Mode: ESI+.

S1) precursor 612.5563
strong (>30%): 283.2641 [C18H35O2+] 313.2746 [C19H37O3+] 339.2898 [C21H39O3+] 577.5199 [C37H69O4+ (loss of H2O + NH3)]
medium (5-30%): 95.0854 [C7H11+] 97.1007 [C7H13+] 121.1014 [C9H13+] 135.1172 [C10H15+] 239.2374 [C16H31O+] 255.2328 [C16H31O2+] 262.2532 [C18H32N+] 264.2690 [C18H34N+] 265.2545 284.2673
Result: Head-group and chain ions give diacylglycerol: DG 16:0_18:1, C37H70O5, [M+NH4]+. Retention 23.3 min.

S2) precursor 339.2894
strong (>30%): 95.0855 [C7H11+] 339.2903 [C21H39O3+ (precursor)]
medium (5-30%): 93.0699 [C7H9+] 97.1012 [C7H13+] 107.0857 [C8H11+] 109.1014 [C8H13+] 111.1170 [C8H15+] 121.1015 [C9H13+] 123.1171 [C9H15+] 135.1172 [C10H15+] 149.1330 [C11H17+] 163.1487 [C12H19+] 247.2428 [C18H31+ (loss of C3H8O3)] 265.2534 [C18H33O+ (loss of C3H6O2)]
Result: Composition C21H39O3+; not identified further. Confidence 1.00. Retention 23.3 min.

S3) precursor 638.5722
strong (>30%): 339.2900 [C21H39O3+]
medium (5-30%): 265.2541 [C18H33O+] 283.2642 [C18H35O2+] 311.2946 [C20H39O2+] 603.5368 [C39H71O4+ (loss of H2O + NH3)]
weak (<5%): 95.0853 [C7H11+] 97.1003 109.1016 135.1172 149.1335 210.0368 247.2426 248.2852 396.7875
Result: Head-group and chain ions give diacylglycerol: DG 18:1_18:1, C39H72O5, [M+NH4]+. Retention 23.4 min.

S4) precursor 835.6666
strong (>30%): 652.6023 776.5952 [C44H84NNaO6P+ (loss of C3H9N)]
medium (5-30%): 146.9822 [C2H5NaO4P+] 653.6077
weak (<5%): 612.6106 630.6208 777.6005 835.6699 [C47H93N2NaO6P+ (precursor)]
Result: [M+Na]+ of SM 42:2;O2, C47H93N2O6P. Confidence 0.94. Retention 23.4 min.

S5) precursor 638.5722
strong (>30%): 283.2639 [C18H35O2+] 311.2951 [C20H39O2+]
weak (<5%): 337.2751 341.3059
Result: Likely formula C39H72O5 ([M+NH4]+, ion C39H76NO5+). Likely class: Glycerolipids. Confidence 0.99. Retention 23.5 min.

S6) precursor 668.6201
strong (>30%): 283.2641 [C18H35O2+] 311.2953 [C20H39O2+]
medium (5-30%): 284.2675 312.2987
Result: Best ion formula, uncertain: C41H82NO5+. Retention 23.6 min.

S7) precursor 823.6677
strong (>30%): 640.6022 764.5953 [C43H84NNaO6P+ (loss of C3H9N)]
medium (5-30%): 146.9823 [C2H5NaO4P+] 641.6057
weak (<5%): 600.6095 618.6202 765.5978 823.6716 [C46H93N2NaO6P+ (precursor)]
Result: Likely formula C46H93N2O6P ([M+Na]+, ion C46H93N2NaO6P+). Likely class: Sphingolipids. Confidence 0.92. Retention 23.6 min.

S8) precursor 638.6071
strong (>30%): 283.2640 [C18H35O2+] 311.2953 [C20H39O2+] 638.6114 [C40H80NO4+ (precursor)]
Result: Composition C40H80NO4+; not identified further. Confidence 0.95. Retention 23.7 min.

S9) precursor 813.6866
strong (>30%): 184.0737 [C5H15NO4P+]
medium (5-30%): 651.6761 [C42H87N2O2+] 689.6196 753.6301 [C44H86N2O5P+ (loss of C3H8O)] 783.4793 784.3716 795.7397 813.6945 [C47H94N2O6P+ (precursor)]
weak (<5%): 618.6653 650.8369 672.6974 754.7352 794.8251 796.6261
Result: Lipid: SM 42:2;O2 (C47H93N2O6P, [M+H]+). Retention 23.9 min.

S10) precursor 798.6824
strong (>30%): 184.0738 264.2690 [C18H34N+]
medium (5-30%): 185.0776 252.2700 [C17H34N+] 282.2804 [C18H36NO+]
weak (<5%): 125.0002 250.2534 [C17H32N+] 278.2852 354.3770 618.6158 739.5605
Result: Level 3: HexCer 18:1;O2/23:0 | C47H91NO8 | [M+H]+. Retention 24.0 min.

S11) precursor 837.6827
strong (>30%): 654.6182 778.6103 [C44H86NNaO6P+ (loss of C3H9N)]
medium (5-30%): 146.9823 [C2H5NaO4P+] 655.6214 779.6152
weak (<5%): 614.6251 632.6370 837.6846 [C47H95N2NaO6P+ (precursor)]
Result: Likely formula C47H95N2O6P ([M+Na]+, ion C47H95N2NaO6P+). Likely class: Sphingolipids. Confidence 0.99. Retention 24.0 min.

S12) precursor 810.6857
strong (>30%): 264.2693 [C18H34N+]
medium (5-30%): 184.0741 252.2697 [C17H34N+] 265.2727 282.2801 [C18H36NO+] 630.6210 [C42H80NO2+] 632.6368 [C42H82NO2+]
weak (<5%): 253.2731 337.2751 384.3852 618.6210 631.6248 633.6401 648.6313
Result: Level 3: HexCer 18:1;O2/24:1 | C48H91NO8 | [M+H]+. Retention 24.2 min.

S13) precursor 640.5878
strong (>30%): 283.2640 [C18H35O2+]
medium (5-30%): 255.2326 [C16H31O2+] 284.2673 311.2953 [C20H39O2+] 312.2981 640.5861 [C39H78NO5+ (precursor)]
weak (<5%): 285.2706 313.3018
Result: Best ion formula, uncertain: C39H78NO5+. Retention 24.3 min.

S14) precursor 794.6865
strong (>30%): 264.2694 [C18H34N+]
medium (5-30%): 252.2701 [C17H34N+] 265.2727 282.2802 [C18H36NO+] 616.6422 [C42H82NO+]
weak (<5%): 253.2734 283.2836 368.3905 614.6266 617.6455 632.6375
Result: Likely formula C48H93NO8 ([M+H-H2O]+, ion C48H92NO7+). Likely class: Sphingolipids. Confidence 0.99. Retention 24.4 min.

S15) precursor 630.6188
strong (>30%): 264.2692 [C18H34N+]
medium (5-30%): 252.2696 [C17H34N+] 265.2727 282.2800 [C18H36NO+]
weak (<5%): 612.6106
Result: ceramide; Cer 18:1;O2/24:1; C42H81NO3; [M+H-H2O]+. Retention 24.4 min.

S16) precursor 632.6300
strong (>30%): 264.2693 [C18H34N+]
medium (5-30%): 252.2696 [C17H34N+] 265.2726 282.2800 [C18H36NO+] 283.2834 614.6244 [C42H80NO+ (loss of H2O)]
weak (<5%): 253.2731 266.2747 632.6391 [C42H82NO2+ (precursor)]
Result: Likely formula C42H83NO3 ([M+H-H2O]+, ion C42H82NO2+). Likely class: Sphingolipids. Confidence 0.99. Retention 24.4 min.

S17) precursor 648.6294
strong (>30%): 264.2692 [C18H34N+] 648.6302 [C42H82NO3+ (precursor)]
medium (5-30%): 252.2686 [C17H34N+] 262.2523 [C18H32N+] 280.2629 [C18H34NO+] 282.2798 [C18H36NO+] 298.2759 [C18H36NO2+] 368.3881 [C24H50NO+] 630.6130
weak (<5%): 121.0117 265.2577 382.1641 453.5356 570.1682
Result: Head-group and chain ions give ceramide: Cer 18:1;O2/24:1, C42H81NO3, [M+H]+. Retention 24.5 min.

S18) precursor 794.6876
strong (>30%): 264.2692 [C18H34N+]
medium (5-30%): 252.2696 [C17H34N+] 265.2726 282.2800 [C18H36NO+] 616.6415 [C42H82NO+]
weak (<5%): 368.3899 614.6257 632.6365
Result: Likely formula C48H93NO8 ([M+H-H2O]+, ion C48H92NO7+). Likely class: Sphingolipids. Confidence 0.99. Retention 24.5 min.

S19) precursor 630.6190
strong (>30%): 262.2535 [C18H32N+]
medium (5-30%): 250.2538 [C17H32N+] 264.2690 [C18H34N+] 280.2641 [C18H34NO+]
weak (<5%): 282.2798 368.3897 612.6100
Result: Composition C42H80NO2+; not identified further. Likely class: Fatty Acyls. Confidence 1.00. Retention 24.6 min.

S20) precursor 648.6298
strong (>30%): 262.2534 [C18H32N+] 264.2693 [C18H34N+] 280.2646 [C18H34NO+] 442.2932 648.6288 [C42H82NO3+ (precursor)]
medium (5-30%): 252.2699 [C17H34N+] 278.2867 279.2886 282.2800 [C18H36NO+] 298.2766 368.3926 441.2924 592.3981 630.6215 [C42H80NO2+ (loss of H2O)]
Result: [M+H]+ of Cer 42:2;O2, C42H81NO3 (rule-based lipid annotation). Retention 24.6 min.

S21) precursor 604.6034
strong (>30%): 236.2380 [C16H30N+] 264.2693 [C18H34N+]
medium (5-30%): 224.2381 [C15H30N+] 250.2538 [C17H32N+] 252.2695 [C17H34N+] 254.2487 [C16H32NO+] 282.2800 [C18H36NO+] 586.5937 [C40H76NO+ (loss of H2O)]
weak (<5%): 340.3586 604.6062 [C40H78NO2+ (precursor)]
Result: ceramide; Cer 40:1;O2; C40H79NO3; [M+H-H2O]+. Retention 24.6 min.

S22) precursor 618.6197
strong (>30%): 264.2693 [C18H34N+] 278.2852 [C19H36N+]
medium (5-30%): 250.2539 [C17H32N+] 252.2696 [C17H34N+] 266.2851 [C18H36N+] 282.2800 [C18H36NO+] 296.2956 [C19H38NO+] 600.6102 [C41H78NO+ (loss of H2O)] 618.6271
weak (<5%): 236.2381 268.2641 354.3741
Result: ceramide; Cer 41:1;O2; C41H81NO3; [M+H-H2O]+. Retention 24.8 min.

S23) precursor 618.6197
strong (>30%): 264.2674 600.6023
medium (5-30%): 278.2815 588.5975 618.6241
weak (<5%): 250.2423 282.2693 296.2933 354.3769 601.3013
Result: [M+H-H2O]+ of Cer 18:1;O2/23:0, C41H81NO3 (rule-based lipid annotation). Retention 24.8 min.

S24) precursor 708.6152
strong (>30%): 409.3329 [C25H45O4+] 411.3481 [C25H47O4+] 435.3481 [C27H47O4+] 575.5051 [C37H67O4+]
medium (5-30%): 95.0856 [C7H11+] 99.0806 [C6H11O+] 109.1014 [C8H13+] 123.1171 [C9H15+] 135.1173 [C10H15+] 239.2380 [C16H31O+] 263.2380 [C18H31O+] 265.2536 [C18H33O+] 437.3647 [C27H49O4+] 603.5364 [C39H71O4+]
Result: Level 3: TG 40:2 | C43H78O6 | [M+NH4]+. Retention 24.9 min.

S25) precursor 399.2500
strong (>30%): 199.0735 [C6H16O5P+]
medium (5-30%): 98.9842 [H4O4P+] 101.0962 [C6H13O+] 143.0108 [C2H8O5P+] 299.1628 [C12H28O6P+]
weak (<5%): 125.0003 [C2H6O4P+] 243.0997 [C8H20O6P+] 296.2958 381.3168
Result: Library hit: Tri(butoxyethyl)phosphate; C18H39O7P; [M+H]+; CCCCOCCOP(=O)(OCCOCCCC)OCCOCCCC. Belongs to Organic acids and derivatives > Organic phosphoric acids and derivatives. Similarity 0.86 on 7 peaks. Retention 24.9 min.

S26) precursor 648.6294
strong (>30%): 264.2692 [C18H34N+]
medium (5-30%): 252.2696 [C17H34N+] 282.2800 [C18H36NO+] 630.6209 [C42H80NO2+ (loss of H2O)]
weak (<5%): 618.6202 648.6262 [C42H82NO3+ (precursor)]
Result: Fragments are those of a ceramide. Mass fits Cer 18:1;O2/24:1, C42H81NO3, as [M+H]+. Retention 24.9 min.

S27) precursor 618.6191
strong (>30%): 264.2692 [C18H34N+]
medium (5-30%): 250.2540 [C17H32N+] 252.2696 [C17H34N+] 282.2800 [C18H36NO+]
weak (<5%): 238.2537 268.2643 354.3745
Result: Level 3: Cer 18:1;O2/23:0 | C41H81NO3 | [M+H-H2O]+. Retention 25.0 min.

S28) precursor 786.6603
strong (>30%): 184.0740 489.3959 [C31H53O4+] 491.4114 [C31H55O4+] 597.4896 [C39H65O4+]
medium (5-30%): 93.0699 [C7H9+] 95.0856 [C7H11+] 109.1014 [C8H13+] 121.1015 [C9H13+] 135.1173 [C10H15+] 155.1436 [C10H19O+] 261.2223 [C18H29O+] 263.2379 [C18H31O+] 490.3991 599.5059 [C39H67O4+]
Result: Lipid: TG 46:5 (C49H84O6, [M+NH4]+). Retention 25.0 min.

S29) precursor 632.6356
strong (>30%): 264.2696 [C18H34N+] 278.2854 [C19H36N+]
medium (5-30%): 252.2699 [C17H34N+] 265.2730 266.2852 [C18H36N+] 279.2885 282.2801 [C18H36NO+] 296.2959 [C19H38NO+]
weak (<5%): 283.2832 297.2990 354.3745 368.3904 614.6257 [C42H80NO+ (loss of H2O)] 632.6381 [C42H82NO2+ (precursor)]
Result: Cer 42:1;O2, C42H83NO3, [M+H-H2O]+; ceramide by its class-specific fragments. Retention 25.1 min.

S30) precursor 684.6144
strong (>30%): 411.3481 [C25H47O4+] 439.3797 [C27H51O4+] 440.3832 467.4108 [C29H55O4+] 468.4144 495.4425 [C31H59O4+]
medium (5-30%): 95.0856 [C7H11+] 109.1014 [C8H13+] 123.1172 [C9H15+] 155.1436 [C10H19O+] 183.1750 [C12H23O+] 211.2064 [C14H27O+] 412.3520 496.4455
Result: Lipid: TG 38:0 (C41H78O6, [M+NH4]+). Retention 25.2 min.

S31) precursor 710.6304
strong (>30%): 411.3482 [C25H47O4+] 439.3797 [C27H51O4+] 465.3956 [C29H53O4+] 493.4271 [C31H57O4+] 521.4582 [C33H61O4+]
medium (5-30%): 95.0856 [C7H11+] 109.1014 [C8H13+] 155.1436 [C10H19O+] 183.1750 [C12H23O+] 412.3521 437.3643 [C27H49O4+] 467.4108 [C29H55O4+] 494.4299 522.4613
Result: Lipid: TG 40:1 (C43H80O6, [M+NH4]+). Retention 25.3 min.

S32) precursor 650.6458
strong (>30%): 264.2694 [C18H34N+] 650.6482 [C42H84NO3+ (precursor)]
medium (5-30%): 252.2698 [C17H34N+] 282.2800 [C18H36NO+] 300.2899 [C18H38NO2+] 328.3221 [C20H42NO2+] 632.6389
weak (<5%): 95.0857 109.1013 184.0745 284.2970 310.3116 [C20H40NO+] 368.3891 [C24H50NO+] 384.3841
Result: Lipid: Cer 18:1;O2/24:0 (C42H83NO3, [M+H]+). Double-bond positions are not determined. Retention 25.3 min.

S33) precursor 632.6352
strong (>30%): 264.2693 [C18H34N+]
medium (5-30%): 252.2698 [C17H34N+] 265.2728 282.2801 [C18H36NO+]
weak (<5%): 283.2835 368.3902
Result: Composition C42H82NO2+; not identified further. Likely class: Sphingolipids. Confidence 1.00. Retention 25.3 min.

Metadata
Sample origin: Homo sapiens
Mass spectrometer: LTQ Velos ETD
Study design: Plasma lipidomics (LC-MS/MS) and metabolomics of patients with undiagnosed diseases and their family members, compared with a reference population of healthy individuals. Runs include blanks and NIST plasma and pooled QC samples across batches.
Material: blood plasma
Method: LC-MS/MS lipidomics, positive mode
Project: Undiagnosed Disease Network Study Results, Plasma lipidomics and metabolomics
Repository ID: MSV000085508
